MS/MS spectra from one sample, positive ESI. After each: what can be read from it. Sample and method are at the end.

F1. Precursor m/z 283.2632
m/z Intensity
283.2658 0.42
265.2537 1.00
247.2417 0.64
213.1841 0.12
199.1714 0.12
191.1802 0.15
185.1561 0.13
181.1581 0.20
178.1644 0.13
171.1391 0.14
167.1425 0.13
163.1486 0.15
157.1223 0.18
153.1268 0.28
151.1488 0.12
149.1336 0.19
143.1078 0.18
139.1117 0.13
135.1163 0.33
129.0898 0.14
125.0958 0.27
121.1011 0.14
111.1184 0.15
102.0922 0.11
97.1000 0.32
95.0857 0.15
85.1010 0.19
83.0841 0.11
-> Composition C18H35O2+; not identified further. May be an in-source fragment. (p = 1.00). Observed at 8.0 min.
Peak formulas, by exact mass: 283.2658 C18H35O2+ (precursor); 265.2537 C18H33O+ (H2O lost); 247.2417 C18H31+ (2 H2O lost); 213.1841 C13H25O2+ (C5H10 lost); 181.1581 C12H21O+; 171.1391 C10H19O2+; 167.1425 C11H19O+; 157.1223 C9H17O2+; 153.1268 C10H17O+; 151.1488 C11H19+; 139.1117 C9H15O+; 135.1163 C10H15+; 129.0898 C7H13O2+; 125.0958 C8H13O+; 121.1011 C9H13+; 97.1000 C7H13+; 95.0857 C7H11+; 85.1010 C6H13+

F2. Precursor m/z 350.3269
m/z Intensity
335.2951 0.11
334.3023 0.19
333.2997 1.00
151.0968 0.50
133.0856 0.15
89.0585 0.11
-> Likely formula C19H40O4 ([M+NH4]+, ion C19H44NO4+). Likely class: Organooxygen compounds. (p = 0.99). Observed at 7.3 min.
Structure candidates for C19H40O4 [M+NH4]+, most likely first: 0.50 2-[2-(2-tridecoxyethoxy)ethoxy]ethanol, CCCCCCCCCCCCCOCCOCCOCCO; 0.08 2-[2-[2-(11-methyldodecoxy)ethoxy]ethoxy]ethanol, CC(C)CCCCCCCCCCOCCOCCOCCO; 0.42 something else
Peak formulas, by exact mass: 333.2997 C19H41O4+ (NH3 lost); 151.0968 C6H15O4+

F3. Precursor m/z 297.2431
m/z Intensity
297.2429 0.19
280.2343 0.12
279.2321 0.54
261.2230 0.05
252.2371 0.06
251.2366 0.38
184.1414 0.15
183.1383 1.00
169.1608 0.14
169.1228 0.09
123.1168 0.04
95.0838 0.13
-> Composition C18H33O3+; not identified further. (p = 1.00). Observed at 6.6 min.
Peak formulas, by exact mass: 297.2429 C18H33O3+ (precursor); 279.2321 C18H31O2+ (H2O lost); 261.2230 C18H29O+ (2 H2O lost); 251.2366 C17H31O+ (CH2O2 lost); 183.1383 C11H19O2+; 169.1228 C10H17O2+; 123.1168 C9H15+

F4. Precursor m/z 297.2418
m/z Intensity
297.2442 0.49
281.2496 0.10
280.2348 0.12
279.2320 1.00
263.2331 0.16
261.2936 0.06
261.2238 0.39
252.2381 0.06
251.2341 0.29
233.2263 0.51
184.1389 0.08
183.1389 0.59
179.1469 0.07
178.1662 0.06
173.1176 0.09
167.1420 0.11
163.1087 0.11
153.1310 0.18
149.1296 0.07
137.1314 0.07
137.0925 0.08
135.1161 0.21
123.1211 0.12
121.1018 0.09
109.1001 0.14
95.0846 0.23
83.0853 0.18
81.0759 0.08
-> Composition C18H33O3+; not identified further. (p = 0.99). Observed at 6.8 min.
Peak formulas, by exact mass: 297.2442 C18H33O3+ (precursor); 279.2320 C18H31O2+ (H2O lost); 233.2263 C17H29+ (CH2O2 + H2O lost); 183.1389 C11H19O2+; 173.1176 C9H17O3+; 167.1420 C11H19O+; 137.1314 C10H17+; 135.1161 C10H15+; 121.1018 C9H13+; 109.1001 C8H13+; 95.0846 C7H11+; 83.0853 C6H11+

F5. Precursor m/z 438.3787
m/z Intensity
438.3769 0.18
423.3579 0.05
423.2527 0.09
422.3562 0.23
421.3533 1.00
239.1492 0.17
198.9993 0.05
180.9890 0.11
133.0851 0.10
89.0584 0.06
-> Likely formula C23H48O6 ([M+NH4]+, ion C23H52NO6+). Likely class: Organooxygen compounds. (p = 0.93). Observed at 7.0 min.
Structure candidates for C23H48O6 [M+NH4]+, most likely first: 0.41 2-[2-[2-[2-(2-tridecoxyethoxy)ethoxy]ethoxy]ethoxy]ethanol, CCCCCCCCCCCCCOCCOCCOCCOCCOCCO; 0.59 something else
Peak formulas, by exact mass: 438.3769 C23H52NO6+ (precursor); 421.3533 C23H49O6+ (NH3 lost); 239.1492 C10H23O6+

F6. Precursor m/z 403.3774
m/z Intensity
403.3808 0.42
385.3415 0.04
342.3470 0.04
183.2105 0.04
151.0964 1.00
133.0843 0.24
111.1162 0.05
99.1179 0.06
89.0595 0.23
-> Likely formula C24H50O4 ([M+H]+, ion C24H51O4+). Likely class: Organooxygen compounds. (p = 0.94). Observed at 9.0 min.
Structure candidates for C24H50O4 [M+H]+, most likely first: 0.52 2-[2-(2-octadecoxyethoxy)ethoxy]ethanol, CCCCCCCCCCCCCCCCCCOCCOCCOCCO; 0.48 something else
Peak formulas, by exact mass: 403.3808 C24H51O4+ (precursor); 183.2105 C13H27+; 151.0964 C6H15O4+; 111.1162 C8H15+; 99.1179 C7H15+

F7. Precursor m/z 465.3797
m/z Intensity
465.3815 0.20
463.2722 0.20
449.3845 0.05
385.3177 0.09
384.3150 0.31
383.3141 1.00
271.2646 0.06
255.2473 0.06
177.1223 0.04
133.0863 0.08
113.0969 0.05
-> Not annotated. Observed at 7.3 min.

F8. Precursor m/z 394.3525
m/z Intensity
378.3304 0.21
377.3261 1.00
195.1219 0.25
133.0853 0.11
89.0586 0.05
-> Likely formula C21H44O5 ([M+NH4]+, ion C21H48NO5+). Likely class: Organooxygen compounds. (p = 0.92). Observed at 7.2 min.
Structure candidates for C21H44O5 [M+NH4]+, most likely first: 0.26 2-[2-[2-(2-tridecoxyethoxy)ethoxy]ethoxy]ethanol, CCCCCCCCCCCCCOCCOCCOCCOCCO; 0.03 2-[2-[2-[2-(11-methyldodecoxy)ethoxy]ethoxy]ethoxy]ethanol, CC(C)CCCCCCCCCCOCCOCCOCCOCCO; 0.71 something else
Peak formulas, by exact mass: 377.3261 C21H45O5+ (NH3 lost); 195.1219 C8H19O5+

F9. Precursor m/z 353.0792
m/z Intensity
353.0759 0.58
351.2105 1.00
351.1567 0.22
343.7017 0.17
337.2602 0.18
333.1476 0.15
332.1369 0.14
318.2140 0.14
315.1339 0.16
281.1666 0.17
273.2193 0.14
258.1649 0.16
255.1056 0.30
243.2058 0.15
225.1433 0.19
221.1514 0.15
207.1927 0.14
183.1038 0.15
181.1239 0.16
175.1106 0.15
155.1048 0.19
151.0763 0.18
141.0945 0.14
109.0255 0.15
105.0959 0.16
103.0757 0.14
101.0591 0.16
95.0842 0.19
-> No annotation. Observed at 5.7 min.

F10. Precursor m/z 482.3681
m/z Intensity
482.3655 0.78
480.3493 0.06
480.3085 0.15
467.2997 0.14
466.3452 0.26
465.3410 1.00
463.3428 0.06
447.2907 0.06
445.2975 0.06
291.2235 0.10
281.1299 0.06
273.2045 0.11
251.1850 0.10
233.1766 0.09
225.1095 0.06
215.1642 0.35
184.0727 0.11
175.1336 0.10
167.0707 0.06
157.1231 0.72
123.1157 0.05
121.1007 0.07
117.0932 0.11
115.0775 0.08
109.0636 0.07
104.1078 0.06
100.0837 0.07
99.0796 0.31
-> Likely formula C24H48O8 ([M+NH4]+, ion C24H52NO8+). (p = 0.93). Observed at 5.5 min.
Structure candidates for C24H48O8 [M+NH4]+, most likely first: 0.10 CCC(C)(C)C(=O)OCCCOCCCOCCCOCCCOCCCOCCCO; 0.09 C=CCOCC(C)OCC(C)OCC(C)OCC(C)OCC(C)OCC(C)OCC(C)O (in silico); 0.81 something else
Peak formulas, by exact mass: 482.3655 C24H52NO8+ (precursor); 465.3410 C24H49O8+ (NH3 lost); 251.1850 C12H27O5+; 215.1642 C12H23O3+; 184.0727 C9H12O4+•; 175.1336 C9H19O3+; 167.0707 C9H11O3+; 157.1231 C9H17O2+; 123.1157 C9H15+; 121.1007 C9H13+; 109.0636 C7H9O+; 99.0796 C6H11O+

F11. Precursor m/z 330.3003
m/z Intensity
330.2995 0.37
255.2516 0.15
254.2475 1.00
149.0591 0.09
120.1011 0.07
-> Likely formula C19H39NO3 ([M+H]+, ion C19H40NO3+). (p = 0.99). Observed at 6.5 min.
Peak formulas, by exact mass: 330.2995 C19H40NO3+ (precursor); 254.2475 C16H32NO+ (C3H8O2 lost); 120.1011 C5H14NO2+

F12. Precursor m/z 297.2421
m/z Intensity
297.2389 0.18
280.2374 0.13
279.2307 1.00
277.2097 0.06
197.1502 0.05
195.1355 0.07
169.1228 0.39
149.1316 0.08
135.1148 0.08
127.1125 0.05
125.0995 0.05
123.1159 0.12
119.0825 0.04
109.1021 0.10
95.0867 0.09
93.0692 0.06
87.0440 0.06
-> Composition C18H33O3+; not identified further. (p = 1.00). Observed at 6.6 min.
Peak formulas, by exact mass: 297.2389 C18H33O3+ (precursor); 279.2307 C18H31O2+ (H2O lost); 169.1228 C10H17O2+; 149.1316 C11H17+; 127.1125 C8H15O+; 123.1159 C9H15+; 109.1021 C8H13+; 93.0692 C7H9+; 87.0440 C4H7O2+

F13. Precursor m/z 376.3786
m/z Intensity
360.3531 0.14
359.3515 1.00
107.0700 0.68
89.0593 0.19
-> Likely formula C22H46O3 ([M+NH4]+, ion C22H50NO3+). (p = 0.98). Observed at 9.0 min.
Structure candidates for C22H46O3 [M+NH4]+, most likely first: 0.33 2-(2-octadecoxyethoxy)ethanol, CCCCCCCCCCCCCCCCCCOCCOCCO; 0.03 2-[2-(16-methylheptadecoxy)ethoxy]ethanol, CC(C)CCCCCCCCCCCCCCCOCCOCCO; 0.64 something else
Peak formulas, by exact mass: 359.3515 C22H47O3+ (NH3 lost); 107.0700 C4H11O3+

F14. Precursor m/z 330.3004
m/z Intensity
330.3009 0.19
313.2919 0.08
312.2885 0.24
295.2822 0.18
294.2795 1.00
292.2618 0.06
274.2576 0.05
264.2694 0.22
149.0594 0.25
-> Likely formula C19H39NO3 ([M+H]+, ion C19H40NO3+). (p = 0.94). Observed at 5.3 min.
Peak formulas, by exact mass: 330.3009 C19H40NO3+ (precursor); 312.2885 C19H38NO2+ (H2O lost); 294.2795 C19H36NO+ (2 H2O lost); 264.2694 C18H34N+ (CH6O3 lost)

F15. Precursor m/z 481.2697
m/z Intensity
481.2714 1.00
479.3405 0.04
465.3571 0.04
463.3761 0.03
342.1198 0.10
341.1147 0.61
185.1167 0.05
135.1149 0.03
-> No annotation. Observed at 7.8 min.

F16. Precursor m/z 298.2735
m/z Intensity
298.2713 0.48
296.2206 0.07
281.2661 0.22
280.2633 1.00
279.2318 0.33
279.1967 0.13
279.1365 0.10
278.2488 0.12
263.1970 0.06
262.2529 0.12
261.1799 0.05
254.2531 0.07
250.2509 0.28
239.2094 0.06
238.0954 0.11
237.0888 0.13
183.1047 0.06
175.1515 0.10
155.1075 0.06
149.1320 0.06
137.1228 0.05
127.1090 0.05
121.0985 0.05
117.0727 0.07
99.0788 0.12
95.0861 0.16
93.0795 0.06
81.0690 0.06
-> Composition C18H36NO2+; not identified further. (p = 1.00). Observed at 5.0 min.
Peak formulas, by exact mass: 298.2713 C18H36NO2+ (precursor); 280.2633 C18H34NO+ (H2O lost); 262.2529 C18H32N+ (2 H2O lost); 250.2509 C17H32N+ (CH4O2 lost); 155.1075 C9H15O2+; 149.1320 C11H17+; 95.0861 C7H11+; 81.0690 C6H9+

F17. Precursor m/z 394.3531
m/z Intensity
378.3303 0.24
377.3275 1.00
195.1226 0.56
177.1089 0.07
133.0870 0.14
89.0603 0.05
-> Likely formula C21H44O5 ([M+NH4]+, ion C21H48NO5+). Likely class: Organooxygen compounds. (p = 0.91). Observed at 7.1 min.
Structure candidates for C21H44O5 [M+NH4]+, most likely first: 0.25 2-[2-[2-(2-tridecoxyethoxy)ethoxy]ethoxy]ethanol, CCCCCCCCCCCCCOCCOCCOCCOCCO; 0.03 2-[2-[2-[2-(11-methyldodecoxy)ethoxy]ethoxy]ethoxy]ethanol, CC(C)CCCCCCCCCCOCCOCCOCCOCCO; 0.72 something else
Peak formulas, by exact mass: 377.3275 C21H45O5+ (NH3 lost); 195.1226 C8H19O5+

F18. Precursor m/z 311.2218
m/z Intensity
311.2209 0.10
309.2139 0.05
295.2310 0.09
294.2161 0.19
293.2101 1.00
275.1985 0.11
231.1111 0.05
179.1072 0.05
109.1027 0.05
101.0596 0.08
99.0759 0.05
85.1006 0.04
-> Likely formula C18H30O4 ([M+H]+, ion C18H31O4+). (p = 0.91). Observed at 5.9 min.
Peak formulas, by exact mass: 293.2101 C18H29O3+ (H2O lost); 275.1985 C18H27O2+ (2 H2O lost); 179.1072 C11H15O2+; 101.0596 C5H9O2+; 85.1006 C6H13+

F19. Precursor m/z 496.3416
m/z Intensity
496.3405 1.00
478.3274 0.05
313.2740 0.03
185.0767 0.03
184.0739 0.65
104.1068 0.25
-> lysophosphatidylcholine; LPC 16:0; C24H50NO7P; [M+H]+. Observed at 6.1 min.
Peak formulas, by exact mass: 496.3405 C24H51NO7P+ (precursor); 478.3274 C24H49NO6P+ (H2O lost); 313.2740 C19H37O3+; 184.0739 C5H15NO4P+; 104.1068 C5H14NO+

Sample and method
Organism listed for the study: Homo sapiens
Mass spectrometer: maXis
Study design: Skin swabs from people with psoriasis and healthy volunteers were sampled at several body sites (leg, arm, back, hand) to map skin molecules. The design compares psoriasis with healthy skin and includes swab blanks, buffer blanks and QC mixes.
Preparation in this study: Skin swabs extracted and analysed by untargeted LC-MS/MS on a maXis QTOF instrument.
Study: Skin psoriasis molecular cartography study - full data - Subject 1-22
Tags: Skin, Psoriasis
